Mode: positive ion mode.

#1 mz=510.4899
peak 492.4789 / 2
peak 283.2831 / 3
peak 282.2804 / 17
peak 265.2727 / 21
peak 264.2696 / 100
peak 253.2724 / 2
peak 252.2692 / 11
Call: Cer 18:1;O2/14:0, C32H63NO3, [M+H]+; ceramide by its class-specific fragments. It comes off at 10.8 min.
Fragment ions: 282.2804 C18H36NO+; 264.2696 C18H34N+; 252.2692 C17H34N+

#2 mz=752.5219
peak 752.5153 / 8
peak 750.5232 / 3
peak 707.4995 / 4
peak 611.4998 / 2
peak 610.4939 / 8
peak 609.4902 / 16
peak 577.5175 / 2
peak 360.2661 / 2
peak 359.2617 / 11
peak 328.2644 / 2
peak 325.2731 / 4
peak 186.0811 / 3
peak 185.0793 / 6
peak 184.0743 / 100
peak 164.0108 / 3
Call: Level 3: PC 34:5 | C42H74NO8P | [M+H]+. It comes off at 10.2 min.
Fragment ions: 359.2617 C23H35O3+

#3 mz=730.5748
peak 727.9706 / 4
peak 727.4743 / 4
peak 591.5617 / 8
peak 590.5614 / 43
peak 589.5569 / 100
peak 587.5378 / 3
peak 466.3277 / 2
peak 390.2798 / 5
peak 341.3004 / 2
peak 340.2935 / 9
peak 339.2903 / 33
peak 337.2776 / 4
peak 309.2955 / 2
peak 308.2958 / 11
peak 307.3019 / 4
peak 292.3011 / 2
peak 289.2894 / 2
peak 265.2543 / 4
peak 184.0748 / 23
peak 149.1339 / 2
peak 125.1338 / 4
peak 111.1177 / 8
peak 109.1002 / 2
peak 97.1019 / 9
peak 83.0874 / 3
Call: The ion is C41H81NO7P+. It comes off at 10.3 min.
Fragment ions: 589.5569 C39H73O3+; 339.2903 C21H39O3+; 308.2958 C20H38NO+; 307.3019 C21H39O+; 265.2543 C18H33O+; 125.1338 C9H17+; 111.1177 C8H15+; 97.1019 C7H13+

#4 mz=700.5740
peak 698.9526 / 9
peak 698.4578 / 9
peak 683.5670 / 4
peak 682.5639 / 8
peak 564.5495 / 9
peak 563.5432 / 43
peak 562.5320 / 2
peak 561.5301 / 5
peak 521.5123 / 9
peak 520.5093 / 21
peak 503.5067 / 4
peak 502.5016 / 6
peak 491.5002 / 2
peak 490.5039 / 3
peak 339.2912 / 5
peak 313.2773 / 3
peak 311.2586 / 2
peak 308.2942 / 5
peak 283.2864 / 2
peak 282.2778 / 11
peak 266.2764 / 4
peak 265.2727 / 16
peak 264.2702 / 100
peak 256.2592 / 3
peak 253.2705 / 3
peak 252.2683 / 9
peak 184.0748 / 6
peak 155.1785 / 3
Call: Lipid: HexCer 18:1;O2/16:0 (C40H77NO8, [M+H]+). Double-bond positions are not determined. It comes off at 10.5 min.
Fragment ions: 682.5639 C40H76NO7+ (loss of H2O); 563.5432 C37H71O3+; 561.5301 C37H69O3+; 520.5093 C34H66NO2+; 502.5016 C34H64NO+; 339.2912 C21H39O3+; 264.2702 C18H34N+

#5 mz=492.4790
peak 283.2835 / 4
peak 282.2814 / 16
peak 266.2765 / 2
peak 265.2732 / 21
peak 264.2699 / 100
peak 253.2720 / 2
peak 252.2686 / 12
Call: ceramide; Cer 18:1;O2/14:0; C32H63NO3; [M+H-H2O]+. Double-bond positions are not determined. It comes off at 10.8 min.
Fragment ions: 282.2814 C18H36NO+; 264.2699 C18H34N+

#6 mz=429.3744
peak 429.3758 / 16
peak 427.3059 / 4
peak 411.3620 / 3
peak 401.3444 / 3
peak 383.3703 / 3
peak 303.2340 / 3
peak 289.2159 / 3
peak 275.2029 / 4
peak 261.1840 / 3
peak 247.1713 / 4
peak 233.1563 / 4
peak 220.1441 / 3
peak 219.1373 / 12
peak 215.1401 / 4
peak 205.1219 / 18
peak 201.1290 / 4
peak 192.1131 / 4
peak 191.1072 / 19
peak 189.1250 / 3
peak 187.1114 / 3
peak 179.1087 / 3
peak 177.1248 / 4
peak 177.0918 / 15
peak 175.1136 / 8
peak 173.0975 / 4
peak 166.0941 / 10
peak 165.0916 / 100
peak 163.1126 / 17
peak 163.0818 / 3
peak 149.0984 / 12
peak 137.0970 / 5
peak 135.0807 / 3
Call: The ion is C29H49O2+. It comes off at 10.7 min.
Fragment ions: 429.3758 C29H49O2+ (precursor); 247.1713 C16H23O2+; 191.1072 C12H15O2+; 177.0918 C11H13O2+; 175.1136 C12H15O+; 165.0916 C10H13O2+; 163.1126 C11H15O+; 137.0970 C9H13O+

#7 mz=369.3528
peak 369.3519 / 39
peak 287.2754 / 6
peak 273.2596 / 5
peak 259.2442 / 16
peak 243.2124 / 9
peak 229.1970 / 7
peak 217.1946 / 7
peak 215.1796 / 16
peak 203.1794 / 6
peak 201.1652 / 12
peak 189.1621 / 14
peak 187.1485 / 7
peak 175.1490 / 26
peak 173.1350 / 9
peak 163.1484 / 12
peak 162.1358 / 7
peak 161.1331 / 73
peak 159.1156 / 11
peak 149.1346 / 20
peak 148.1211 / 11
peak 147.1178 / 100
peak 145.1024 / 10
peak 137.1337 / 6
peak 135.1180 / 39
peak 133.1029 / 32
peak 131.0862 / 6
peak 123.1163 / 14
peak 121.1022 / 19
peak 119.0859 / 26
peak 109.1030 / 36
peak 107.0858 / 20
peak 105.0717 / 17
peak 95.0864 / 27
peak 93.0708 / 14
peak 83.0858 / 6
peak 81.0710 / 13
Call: The ion is C27H45+. It comes off at 11.0 min.
Fragment ions: 369.3519 C27H45+ (precursor); 287.2754 C21H35+ (loss of C6H10); 273.2596 C20H33+ (loss of C7H12); 259.2442 C19H31+; 243.2124 C18H27+; 229.1970 C17H25+; 201.1652 C15H21+; 187.1485 C14H19+; 175.1490 C13H19+; 163.1484 C12H19+; 161.1331 C12H17+; 147.1178 C11H15+; 145.1024 C11H13+; 137.1337 C10H17+; 135.1180 C10H15+; 133.1029 C10H13+; 131.0862 C10H11+; 121.1022 C9H13+; 119.0859 C9H11+; 107.0858 C8H11+; 95.0864 C7H11+; 93.0708 C7H9+; 83.0858 C6H11+; 81.0710 C6H9+

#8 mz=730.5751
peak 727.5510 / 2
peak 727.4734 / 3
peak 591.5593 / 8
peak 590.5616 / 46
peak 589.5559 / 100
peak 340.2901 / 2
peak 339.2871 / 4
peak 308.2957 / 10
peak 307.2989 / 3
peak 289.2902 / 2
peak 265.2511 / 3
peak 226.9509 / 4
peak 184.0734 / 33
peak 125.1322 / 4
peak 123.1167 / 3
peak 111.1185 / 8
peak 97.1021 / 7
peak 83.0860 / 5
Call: The ion is C41H81NO7P+. It comes off at 13.1 min.
Fragment ions: 589.5559 C39H73O3+; 308.2957 C20H38NO+; 111.1185 C8H15+; 97.1021 C7H13+; 83.0860 C6H11+

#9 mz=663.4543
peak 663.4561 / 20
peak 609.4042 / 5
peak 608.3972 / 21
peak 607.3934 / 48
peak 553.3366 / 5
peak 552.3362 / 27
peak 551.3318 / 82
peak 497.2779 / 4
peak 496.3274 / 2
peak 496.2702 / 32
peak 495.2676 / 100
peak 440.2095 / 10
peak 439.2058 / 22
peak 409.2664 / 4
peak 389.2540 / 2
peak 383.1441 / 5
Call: Level 2: Tris(2,4-di-tert-butylphenyl)phosphate | C42H63O4P | [M+H]+ | CC(C)(C)c1ccc(OP(=O)(Oc2ccc(C(C)(C)C)cc2C(C)(C)C)Oc2ccc(C(C)(C)C)cc2C(C)(C)C)c(C(C)(C)C)c1 Regioisomers cannot be ruled out by MS2. It comes off at 11.8 min.
Fragment ions: 663.4561 C42H64O4P+ (precursor); 607.3934 C38H56O4P+ (loss of C4H8); 551.3318 C34H48O4P+; 495.2676 C30H40O4P+; 439.2058 C26H32O4P+; 383.1441 C22H24O4P+

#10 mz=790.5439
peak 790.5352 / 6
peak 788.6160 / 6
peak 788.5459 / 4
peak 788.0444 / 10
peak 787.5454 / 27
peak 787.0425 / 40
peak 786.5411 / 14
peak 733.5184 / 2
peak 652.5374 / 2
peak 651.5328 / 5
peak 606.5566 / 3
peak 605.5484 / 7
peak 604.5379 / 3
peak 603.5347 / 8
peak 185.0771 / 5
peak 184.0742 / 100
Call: The ion is best explained as C45H77NO8P+. It comes off at 10.1 min.

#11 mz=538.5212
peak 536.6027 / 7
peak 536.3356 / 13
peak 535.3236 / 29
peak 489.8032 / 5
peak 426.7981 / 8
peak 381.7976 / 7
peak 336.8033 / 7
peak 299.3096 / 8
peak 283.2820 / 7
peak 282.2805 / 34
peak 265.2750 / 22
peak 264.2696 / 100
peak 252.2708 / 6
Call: [M+H]+ of Cer 18:1;O2/16:0, C34H67NO3 (rule-based lipid annotation). Double-bond positions are not determined. It comes off at 11.4 min.
Fragment ions: 282.2805 C18H36NO+; 264.2696 C18H34N+; 252.2708 C17H34N+

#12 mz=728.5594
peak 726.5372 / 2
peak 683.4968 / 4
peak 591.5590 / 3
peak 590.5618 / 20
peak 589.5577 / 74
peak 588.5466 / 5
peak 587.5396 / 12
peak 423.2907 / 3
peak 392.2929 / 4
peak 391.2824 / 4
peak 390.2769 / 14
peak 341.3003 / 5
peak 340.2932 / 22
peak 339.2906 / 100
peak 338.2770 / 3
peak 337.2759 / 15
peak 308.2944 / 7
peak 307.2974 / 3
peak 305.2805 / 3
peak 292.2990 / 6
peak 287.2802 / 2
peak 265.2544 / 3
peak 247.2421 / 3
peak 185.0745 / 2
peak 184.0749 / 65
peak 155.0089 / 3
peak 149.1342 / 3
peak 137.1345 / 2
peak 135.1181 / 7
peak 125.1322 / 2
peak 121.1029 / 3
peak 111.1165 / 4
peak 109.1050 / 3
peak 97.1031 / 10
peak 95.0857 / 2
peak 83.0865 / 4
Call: The ion is C41H79NO7P+. It comes off at 10.3 min.
Fragment ions: 589.5577 C39H73O3+; 390.2769 C24H38O4+•; 339.2906 C21H39O3+; 337.2759 C21H37O3+; 135.1181 C10H15+; 83.0865 C6H11+

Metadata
Source given for the study: food metagenome
Acquired on: maXis
Material: kaplin smelt 18
Method: dilution 5x
Data set: GFOP - subsets - Qemistree
Accession: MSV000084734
